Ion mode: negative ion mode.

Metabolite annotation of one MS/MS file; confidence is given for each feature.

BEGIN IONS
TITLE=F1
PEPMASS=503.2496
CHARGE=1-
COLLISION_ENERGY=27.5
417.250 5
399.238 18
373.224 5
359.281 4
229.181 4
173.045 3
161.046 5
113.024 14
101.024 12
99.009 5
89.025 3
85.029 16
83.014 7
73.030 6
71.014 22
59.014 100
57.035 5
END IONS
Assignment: Composition C24H39O11-; not identified further. Likely class: Prenol lipids.
Peak formulas, by exact mass: 57.035 = C3H5O-; 59.014 = C2H3O2-; 71.014 = C3H3O2-; 73.030 = C3H5O2-; 83.014 = C4H3O2-; 85.029 = C4H5O2-; 99.009 = C4H3O3-; 101.024 = C4H5O3-; 113.024 = C5H5O3-; 161.046 = C6H9O5-; 229.181 = C13H25O3-; 373.224 = C19H33O7-; 399.238 = C21H35O7-; 417.250 = C21H37O8- loss of C3H2O3

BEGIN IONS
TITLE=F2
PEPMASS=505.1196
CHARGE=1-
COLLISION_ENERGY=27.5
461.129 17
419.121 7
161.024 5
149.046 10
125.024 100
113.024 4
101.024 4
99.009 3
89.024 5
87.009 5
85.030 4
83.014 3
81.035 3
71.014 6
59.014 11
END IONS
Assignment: Ion C20H25O15-, likely [M-H]- of C20H26O15; structure open.
Peak formulas, by exact mass: 59.014 = C2H3O2-; 71.014 = C3H3O2-; 87.009 = C3H3O3-; 89.024 = C3H5O3-; 101.024 = C4H5O3-; 125.024 = C6H5O3-; 149.046 = C5H9O5-; 161.024 = C9H5O3-; 419.121 = C17H23O12- loss of C3H2O3; 461.129 = C19H25O13- loss of CO2

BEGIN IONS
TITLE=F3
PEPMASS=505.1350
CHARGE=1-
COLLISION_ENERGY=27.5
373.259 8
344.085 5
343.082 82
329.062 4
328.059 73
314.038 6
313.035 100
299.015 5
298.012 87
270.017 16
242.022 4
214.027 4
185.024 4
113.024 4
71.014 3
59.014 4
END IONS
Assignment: Ion C24H25O12-, likely [M-H]- of C24H26O12; structure open.
Peak formulas, by exact mass: 59.014 = C2H3O2-; 113.024 = C5H5O3-; 313.035 = C16H9O7-; 328.059 = C17H12O7-•; 343.082 = C18H15O7-

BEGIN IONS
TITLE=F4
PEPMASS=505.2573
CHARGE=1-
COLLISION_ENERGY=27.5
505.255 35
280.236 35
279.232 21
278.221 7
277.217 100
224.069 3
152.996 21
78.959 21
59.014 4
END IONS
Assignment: lysophosphatidylglycerol; LPG 18:3; C24H43O9P; [M-H]-. Double-bond position and branching are not determined.
Peak formulas, by exact mass: 78.959 = O3P-; 152.996 = C3H6O5P-; 277.217 = C18H29O2-; 279.232 = C18H31O2-; 505.255 = C24H42O9P- (precursor)

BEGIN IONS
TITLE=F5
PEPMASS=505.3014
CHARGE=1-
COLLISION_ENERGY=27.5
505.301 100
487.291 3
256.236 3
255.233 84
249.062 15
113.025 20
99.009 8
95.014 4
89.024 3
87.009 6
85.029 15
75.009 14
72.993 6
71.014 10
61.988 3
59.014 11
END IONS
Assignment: Ion C25H45O10-, likely [M-H]- of C25H46O10; structure open. Likely class: Fatty Acyls.
Possible structures for C25H46O10 [M-H]- (probability): CCCCCCCCCCCCCCCC(=O)OCC(O)COC1OC(C(=O)O)C(O)C(O)C1O (in silico), p=0.09; CCCCCCCCCCCCCCCC(=O)OCC(CO)OC1OC(C(=O)O)C(O)C(O)C1O (in silico), p=0.05; not listed, p=0.86
Peak formulas, by exact mass: 59.014 = C2H3O2-; 71.014 = C3H3O2-; 72.993 = C2HO3-; 75.009 = C2H3O3-; 85.029 = C4H5O2-; 87.009 = C3H3O3-; 95.014 = C5H3O2-; 99.009 = C4H3O3-; 113.025 = C5H5O3-; 249.062 = C9H13O8-; 255.233 = C16H31O2-; 505.301 = C25H45O10- (precursor)
